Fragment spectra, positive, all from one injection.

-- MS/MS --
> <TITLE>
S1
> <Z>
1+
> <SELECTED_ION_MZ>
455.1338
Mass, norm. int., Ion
89.0603, 9, C4H9O2+
123.0443, 8, C7H7O2+
124.0521, 10, C7H8O2+•
125.0600, 12, C7H9O2+
133.0861, 6, C6H13O3+
151.0391, 3, 
151.0754, 38, C9H11O2+
155.0340, 4, 
178.0626, 43, C10H10O3+•
179.0704, 89, C10H11O3+
231.0653, 5, C13H11O4+
259.0602, 26, C14H11O5+
259.0963, 5, C15H15O4+
271.0966, 4, 
277.0707, 100, C14H13O6+
278.0739, 4, 
287.0914, 3, 
300.0992, 5, 
301.1071, 5, C17H17O5+
315.0862, 4, C17H15O6+
316.0941, 8, 
317.1019, 5, C17H17O6+
-> Ion formula C24H23O9+; adduct and structure open. Confidence 0.95. tR 3072 s.

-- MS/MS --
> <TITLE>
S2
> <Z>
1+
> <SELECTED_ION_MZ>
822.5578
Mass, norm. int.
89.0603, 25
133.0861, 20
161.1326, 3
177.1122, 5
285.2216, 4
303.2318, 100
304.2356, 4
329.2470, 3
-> Not annotated. tR 3088 s.

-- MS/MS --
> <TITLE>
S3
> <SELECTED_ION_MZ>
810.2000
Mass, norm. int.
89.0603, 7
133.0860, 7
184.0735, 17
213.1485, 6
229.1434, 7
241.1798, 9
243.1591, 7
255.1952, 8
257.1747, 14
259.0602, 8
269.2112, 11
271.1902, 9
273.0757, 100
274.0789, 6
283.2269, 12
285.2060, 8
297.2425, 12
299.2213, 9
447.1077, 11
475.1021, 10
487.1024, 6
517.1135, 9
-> No annotation. tR 3049 s.

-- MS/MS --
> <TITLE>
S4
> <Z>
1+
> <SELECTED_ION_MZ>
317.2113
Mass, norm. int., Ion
83.0862, 6, C6H11+
97.1017, 5, C7H13+
109.1015, 12, C8H13+
119.0858, 6, C9H11+
123.1171, 16, C9H15+
147.0805, 12, C10H11O+
149.1325, 8, C11H17+
165.0911, 15, C10H13O2+
169.1013, 6, C13H13+
189.0911, 10, C12H13O2+
211.1116, 7, 
229.1223, 13, C15H17O2+
239.1793, 12, C18H23+
245.2264, 11, C18H29+
253.1951, 7, C19H25+
257.1899, 9, C18H25O+
263.2369, 8, 
271.2057, 20, C19H27O+
275.0550, 8, 
281.1898, 13, C20H25O+
299.2006, 32, C20H27O2+
317.2108, 100, C20H29O3+ precursor
-> Ion formula C20H29O3+; adduct and structure open. May be an in-source fragment. Confidence 1.00. tR 3084 s.

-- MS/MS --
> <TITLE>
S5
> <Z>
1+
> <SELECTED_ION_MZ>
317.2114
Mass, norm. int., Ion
83.0862, 4, C6H11+
105.0703, 4, C8H9+
109.1015, 9, C8H13+
111.1171, 3, C8H15+
119.0858, 5, C9H11+
123.1170, 14, C9H15+
147.0805, 11, C10H11O+
149.1325, 5, C11H17+
165.0911, 14, C10H13O2+
169.1013, 6, C13H13+
189.0910, 9, C12H13O2+
191.1431, 4, C13H19O+
211.1118, 6, 
229.1223, 12, C15H17O2+
239.1794, 13, C18H23+
253.1950, 6, C19H25+
257.1899, 9, C18H25O+
271.2056, 20, C19H27O+
275.0551, 3, 
281.1899, 13, C20H25O+
299.2005, 30, C20H27O2+
317.2107, 100, C20H29O3+ precursor
-> Ion formula C20H29O3+; adduct and structure open. Confidence 1.00. tR 3047 s.

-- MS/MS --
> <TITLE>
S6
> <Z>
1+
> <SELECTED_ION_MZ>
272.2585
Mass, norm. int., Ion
62.0609, 4, C2H8NO+
90.0555, 5, C3H8NO2+
95.0861, 3, 
109.1015, 4, C8H13+
244.2635, 100, C15H34NO+
245.2670, 3, 
254.2478, 39, C16H32NO+
272.2584, 88, C16H34NO2+ precursor
-> C16H34NO2+; most likely C16H33NO2 as [M+H]+. No structure assigned. Confidence 0.81. tR 3051 s.

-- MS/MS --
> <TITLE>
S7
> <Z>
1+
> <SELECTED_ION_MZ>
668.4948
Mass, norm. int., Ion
89.0602, 14, C4H9O2+
133.0860, 11, C6H13O3+
307.2629, 15, C20H35O2+
325.2735, 100, C20H37O3+
326.2769, 4, 
-> C34H70NO11+; most likely C34H66O11 as [M+NH4]+. No structure assigned. Confidence 0.91. tR 3053 s.

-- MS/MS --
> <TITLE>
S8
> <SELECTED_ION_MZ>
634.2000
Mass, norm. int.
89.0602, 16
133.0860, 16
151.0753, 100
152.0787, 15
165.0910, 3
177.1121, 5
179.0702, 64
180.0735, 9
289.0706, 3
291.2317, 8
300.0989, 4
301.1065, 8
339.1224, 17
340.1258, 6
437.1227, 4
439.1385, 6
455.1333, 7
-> Not annotated. tR 3055 s.

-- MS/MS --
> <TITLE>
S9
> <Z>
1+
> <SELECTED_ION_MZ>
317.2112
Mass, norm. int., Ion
83.0861, 5, C6H11+
105.0703, 4, C8H9+
109.1016, 11, C8H13+
111.1172, 5, C8H15+
119.0858, 5, C9H11+
123.1171, 18, C9H15+
147.0805, 12, C10H11O+
149.1326, 6, C11H17+
165.0911, 14, C10H13O2+
169.1012, 7, C13H13+
189.0911, 10, C12H13O2+
191.1431, 4, C13H19O+
211.1119, 7, 
229.1224, 14, C15H17O2+
239.1794, 13, C18H23+
253.1949, 6, C19H25+
257.1899, 9, C18H25O+
271.2056, 21, C19H27O+
275.0547, 5, 
281.1899, 13, C20H25O+
299.2005, 32, C20H27O2+
317.2108, 100, C20H29O3+ precursor
-> Ion formula C20H29O3+; adduct and structure open. Confidence 1.00. tR 3063 s.

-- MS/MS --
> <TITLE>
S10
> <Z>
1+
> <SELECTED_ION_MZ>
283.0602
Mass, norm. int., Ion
57.0708, 6, 
69.0707, 7, 
71.0863, 8, 
81.0706, 6, 
83.0862, 10, 
85.1018, 6, 
95.0860, 6, 
97.1017, 9, 
109.1015, 6, 
111.1172, 7, 
121.1014, 4, 
123.1170, 4, 
135.1170, 4, 
149.1326, 5, 
163.1482, 5, 
227.0703, 30, C14H11O3+
247.2425, 7, 
255.0652, 100, C15H11O4+
256.0686, 5, 
260.0791, 6, 
265.2528, 4, 
283.0601, 70, C16H11O5+ precursor
-> Ion formula C16H11O5+; adduct and structure open. Confidence 0.98. tR 3085 s.

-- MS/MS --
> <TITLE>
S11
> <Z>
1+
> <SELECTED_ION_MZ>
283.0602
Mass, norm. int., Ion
57.0707, 10, 
69.0706, 11, 
71.0863, 10, 
81.0705, 11, 
83.0862, 14, 
85.1018, 9, 
95.0860, 12, 
97.1016, 14, 
109.1015, 11, 
111.1171, 9, 
121.1014, 8, 
123.1170, 6, 
135.1169, 10, 
139.1119, 7, 
149.1325, 10, 
163.1481, 8, 
227.0701, 34, C14H11O3+
247.2419, 14, 
255.0650, 100, C15H11O4+
260.0791, 10, 
265.2526, 6, 
283.0599, 73, C16H11O5+ precursor
-> Ion formula C16H11O5+; adduct and structure open. Confidence 0.98. tR 3069 s.

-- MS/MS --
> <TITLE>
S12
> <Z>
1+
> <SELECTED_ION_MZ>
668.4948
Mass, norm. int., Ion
89.0603, 14, C4H9O2+
133.0860, 13, C6H13O3+
177.1122, 3, 
307.2630, 15, C20H35O2+
325.2736, 100, C20H37O3+
326.2770, 5, 
-> C34H70NO11+; most likely C34H66O11 as [M+NH4]+. No structure assigned. Confidence 0.91. tR 3069 s.

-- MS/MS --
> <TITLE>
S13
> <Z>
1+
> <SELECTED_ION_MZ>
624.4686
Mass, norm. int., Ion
89.0603, 11, C4H9O2+
133.0861, 10, C6H13O3+
307.2631, 17, C20H35O2+
325.2737, 100, C20H37O3+
326.2771, 7, 
-> C32H66NO10+; most likely C32H62O10 as [M+NH4]+. No structure assigned. Confidence 0.93. tR 3087 s.

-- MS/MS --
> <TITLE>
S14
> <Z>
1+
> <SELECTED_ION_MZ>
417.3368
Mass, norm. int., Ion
81.0705, 50, C6H9+
95.0860, 67, C7H11+
107.0859, 41, C8H11+
109.1015, 100, C8H13+
121.1014, 47, C9H13+
123.1170, 48, C9H15+
127.0755, 21, C7H11O2+
127.1119, 49, C8H15O+
133.1013, 24, C10H13+
135.1169, 71, C10H15+
147.1168, 30, C11H15+
149.1326, 78, C11H17+
153.1274, 50, C10H17O+
161.1324, 23, C12H17+
163.1481, 51, C12H19+
177.1638, 23, C13H21+
189.1638, 22, C14H21+
191.1795, 21, C14H23+
217.1951, 31, C16H25+
260.0679, 89, 
381.3152, 30, C27H41O+
399.3257, 71, C27H43O2+
-> Ion formula C27H45O3+; adduct and structure open. Confidence 1.00. tR 3092 s.

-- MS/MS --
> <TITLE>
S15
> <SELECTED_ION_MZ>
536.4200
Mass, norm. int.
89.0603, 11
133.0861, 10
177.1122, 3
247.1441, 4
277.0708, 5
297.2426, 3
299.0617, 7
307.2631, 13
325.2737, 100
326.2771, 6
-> Unassigned. tR 3090 s.

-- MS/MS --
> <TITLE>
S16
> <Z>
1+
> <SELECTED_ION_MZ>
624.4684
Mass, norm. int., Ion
89.0603, 11, C4H9O2+
133.0860, 9, C6H13O3+
307.2632, 17, C20H35O2+
325.2737, 100, C20H37O3+
326.2770, 5, 
-> C32H66NO10+; most likely C32H62O10 as [M+NH4]+. No structure assigned. Confidence 0.93. tR 3054 s.

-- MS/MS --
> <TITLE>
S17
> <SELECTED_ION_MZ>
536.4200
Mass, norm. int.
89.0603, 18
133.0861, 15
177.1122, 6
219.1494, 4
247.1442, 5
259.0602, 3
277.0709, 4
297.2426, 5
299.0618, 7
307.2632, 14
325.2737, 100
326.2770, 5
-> Unknown. tR 3073 s.

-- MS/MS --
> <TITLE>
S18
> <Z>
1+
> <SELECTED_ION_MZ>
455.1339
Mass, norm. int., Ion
89.0603, 6, C4H9O2+
123.0443, 7, C7H7O2+
124.0521, 10, C7H8O2+•
125.0599, 11, C7H9O2+
133.0860, 5, C6H13O3+
151.0390, 3, 
151.0754, 21, C9H11O2+
155.0340, 3, 
178.0625, 39, C10H10O3+•
179.0703, 77, C10H11O3+
231.0652, 4, C13H11O4+
259.0600, 26, C14H11O5+
259.0965, 5, C15H15O4+
277.0706, 100, C14H13O6+
278.0739, 4, 
287.0911, 4, 
300.0993, 7, 
301.1070, 5, C17H17O5+
315.0863, 3, 
316.0941, 8, 
317.1018, 4, 
-> Ion formula C24H23O9+; adduct and structure open. Confidence 0.95. tR 3056 s.

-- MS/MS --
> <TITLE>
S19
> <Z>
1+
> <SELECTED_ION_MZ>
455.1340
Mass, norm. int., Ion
89.0603, 11, C4H9O2+
123.0444, 7, C7H7O2+
124.0521, 12, C7H8O2+•
125.0599, 12, C7H9O2+
133.0861, 9, C6H13O3+
151.0390, 4, 
151.0755, 48, C9H11O2+
178.0626, 42, C10H10O3+•
179.0704, 94, C10H11O3+
231.0653, 5, C13H11O4+
259.0602, 27, C14H11O5+
259.0965, 6, C15H15O4+
271.0966, 4, C16H15O4+
277.0707, 100, C14H13O6+
287.0917, 5, C16H15O5+
299.0917, 4, 
300.0992, 6, 
301.1071, 5, C17H17O5+
315.0860, 4, C17H15O6+
316.0942, 10, 
317.1020, 5, C17H17O6+
413.2662, 5, 
-> Ion formula C24H23O9+; adduct and structure open. Confidence 0.95. tR 3089 s.

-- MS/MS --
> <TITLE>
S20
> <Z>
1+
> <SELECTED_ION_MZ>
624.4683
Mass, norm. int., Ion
89.0603, 10, C4H9O2+
133.0860, 10, C6H13O3+
307.2630, 14, C20H35O2+
325.2735, 100, C20H37O3+
326.2771, 5, 
-> C32H66NO10+; most likely C32H62O10 as [M+NH4]+. No structure assigned. Confidence 0.93. tR 3071 s.

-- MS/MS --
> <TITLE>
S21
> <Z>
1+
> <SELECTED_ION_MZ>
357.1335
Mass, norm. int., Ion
123.0443, 7, C7H7O2+
161.0961, 4, C11H13O+
177.0911, 7, C11H13O2+
179.0340, 8, C9H7O4+
249.1849, 23, 
250.1883, 5, 
255.0652, 8, C15H11O4+
283.0601, 100, C16H11O5+
284.0634, 4, 
301.0706, 47, C16H13O6+
339.1228, 4, C20H19O5+
-> C20H21O6+; most likely C20H20O6 as [M+H]+. No structure assigned. Confidence 0.85. tR 3060 s.

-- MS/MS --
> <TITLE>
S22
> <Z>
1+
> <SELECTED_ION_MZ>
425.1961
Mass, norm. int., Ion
69.0706, 14, C5H9+
123.0443, 10, C7H7O2+
167.0340, 4, C8H7O4+
179.0340, 26, C9H7O4+
203.1067, 8, C13H15O2+
255.0652, 7, C15H11O4+
283.0600, 100, C16H11O5+
284.0635, 4, 
301.0706, 43, C16H13O6+
313.0704, 3, 
351.1227, 4, 
369.1333, 7, C21H21O6+
-> C25H29O6+; most likely C25H28O6 as [M+H]+. No structure assigned. Confidence 0.99. tR 3080 s.

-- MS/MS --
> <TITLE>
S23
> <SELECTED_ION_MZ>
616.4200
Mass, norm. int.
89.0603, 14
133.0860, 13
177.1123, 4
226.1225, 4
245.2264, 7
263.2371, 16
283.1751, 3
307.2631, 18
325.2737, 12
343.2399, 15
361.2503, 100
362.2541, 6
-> Unassigned. tR 3049 s.

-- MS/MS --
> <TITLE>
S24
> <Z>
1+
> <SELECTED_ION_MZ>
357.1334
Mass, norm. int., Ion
123.0443, 7, C7H7O2+
177.0911, 3, 
179.0339, 8, C9H7O4+
249.1849, 11, 
255.0651, 8, C15H11O4+
283.0600, 100, C16H11O5+
284.0634, 5, 
301.0706, 46, C16H13O6+
339.1227, 3, 
-> C20H21O6+; most likely C20H20O6 as [M+H]+. No structure assigned. Confidence 0.85. tR 3076 s.

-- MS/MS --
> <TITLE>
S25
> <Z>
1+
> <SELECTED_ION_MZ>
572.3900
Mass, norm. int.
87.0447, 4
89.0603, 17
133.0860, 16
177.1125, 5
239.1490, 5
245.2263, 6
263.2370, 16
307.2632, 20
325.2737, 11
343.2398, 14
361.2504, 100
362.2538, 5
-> Unknown. tR 3052 s.

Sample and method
Organism: Aspergillus nidulans
Mass spectrometer: Q Exactive
Preparation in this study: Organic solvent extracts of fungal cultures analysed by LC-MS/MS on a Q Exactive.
Strain: FGSC A4
Genotype: rpdA knockdown
Extract: organic solvent extract
Study: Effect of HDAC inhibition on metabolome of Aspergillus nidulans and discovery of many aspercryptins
Tags: HDAC inhibition, natural products, Secondary Metabolites, aspercryptin, fellutamide
